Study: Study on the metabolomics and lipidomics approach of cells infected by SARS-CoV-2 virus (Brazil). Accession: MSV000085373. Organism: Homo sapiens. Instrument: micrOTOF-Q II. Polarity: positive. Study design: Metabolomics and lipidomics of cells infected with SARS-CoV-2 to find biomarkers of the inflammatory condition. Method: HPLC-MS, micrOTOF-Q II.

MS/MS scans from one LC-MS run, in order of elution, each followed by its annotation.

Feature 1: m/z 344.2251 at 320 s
328.203	19
327.201	100	C14H31O8+ (loss of NH3)
283.174	11	C12H27O7+ from *OCCOCCOCCOCCOCCOCCO
134.088	5
133.084	53	C6H13O3+ from *CCOCCOCCO
89.055	5
Annotation: heptaethylene glycol, OCCOCCOCCOCCOCCOCCOCCO; C14H30O8, [M+NH4]+. No standard was run. Likely class: Organooxygen compounds.
Possible structures for C14H30O8 [M+NH4]+ (probability): heptaethylene glycol, OCCOCCOCCOCCOCCOCCOCCO: 97%; other: 3%

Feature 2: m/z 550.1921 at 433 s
410.117	6	C21H20N3O4S+ (loss of C3H12N2O4)
409.124	22
408.123	100
377.099	5
376.096	34
334.091	8
333.090	36
274.116	5
160.043	7	C6H10NO2S+
143.081	35	C6H11N2O2+
132.045	10	C8H6NO+
118.064	5	C8H8N+
115.048	15
114.035	24
Annotation: Ion C24H32N5O8S+, likely [M+H]+ of C24H31N5O8S; structure open. Likely class: Carboxylic acids and derivatives.
Possible structures for C24H31N5O8S [M+H]+ (probability): CCN1CCN(C(=O)NC(C(=O)NC(C(=O)OC)C2NC(C(=O)O)C(C)(C)S2)c2ccccc2)C(=O)C1=O: 18%; other: 82%

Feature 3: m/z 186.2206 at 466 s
166.993	7
131.154	8
131.039	3
130.158	100	C8H20N+ (loss of C4H8)
130.064	17
Annotation: The ion is C12H28N+. Likely class: Organonitrogen compounds.

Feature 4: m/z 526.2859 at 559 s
524.354	24
482.240	9
481.230	20	C25H38O7P+ (loss of C2H7N)
387.302	13
386.276	19
385.274	100	C25H37O3+ (loss of C2H8NO4P)
354.281	10
351.115	11
350.115	64
349.115	16
107.070	12	C4H11O3+
106.062	58
105.063	10
104.104	12
Annotation: Fragments are those of a lysophosphatidylethanolamine. Mass fits LPE 22:6, C27H44NO7P, as [M+H]+. The chain is known only by its carbons and double bonds.

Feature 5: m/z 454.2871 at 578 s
452.243	8
434.230	4
393.235	5
314.275	27
313.273	100	C19H37O3+ (loss of C2H8NO4P)
282.274	13
104.103	4
98.985	4
Annotation: Level 3: LPE 16:0 | C21H44NO7P | [M+H]+.

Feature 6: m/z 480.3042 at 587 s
478.255	17
419.263	3
346.002	3
340.295	21
339.288	100	C21H39O3+ (loss of C2H8NO4P)
337.270	5	C21H37O3+ (loss of C2H10NO4P)
308.285	8
124.999	5
104.103	5
Annotation: [M+H]+ of LPE 18:1, C23H46NO7P (rule-based lipid annotation).

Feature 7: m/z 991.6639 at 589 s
991.673	80	C48H101N2O14P2+ precursor
498.342	10
497.343	56
496.337	100
479.328	9
478.325	16
184.076	6	C12H10NO+
105.106	8
104.104	69
Annotation: The ion is C48H101N2O14P2+. Likely class: Glycerophospholipids.

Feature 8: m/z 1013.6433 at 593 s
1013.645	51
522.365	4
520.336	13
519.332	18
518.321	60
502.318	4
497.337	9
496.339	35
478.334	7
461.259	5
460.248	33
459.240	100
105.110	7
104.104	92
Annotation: The ion is C48H100N2NaO14P2+. Likely class: Glycerophospholipids.
